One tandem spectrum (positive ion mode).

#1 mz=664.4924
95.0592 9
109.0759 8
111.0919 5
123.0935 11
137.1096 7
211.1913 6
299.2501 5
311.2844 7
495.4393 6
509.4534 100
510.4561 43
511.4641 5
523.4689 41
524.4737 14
Fragments are those of a phosphatidylethanolamine. Mass fits PE 30:0, C35H70NO8P, as [M+H]+. tR 6.3 min.
Assigned peaks: m/z 495.4393 C31H59O4+

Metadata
Sample origin: Staphylococcus sp.
Acquired on: impact HD
Sample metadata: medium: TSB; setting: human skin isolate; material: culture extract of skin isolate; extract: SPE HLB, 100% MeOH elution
Title: Human Skin Microbiome Isolates
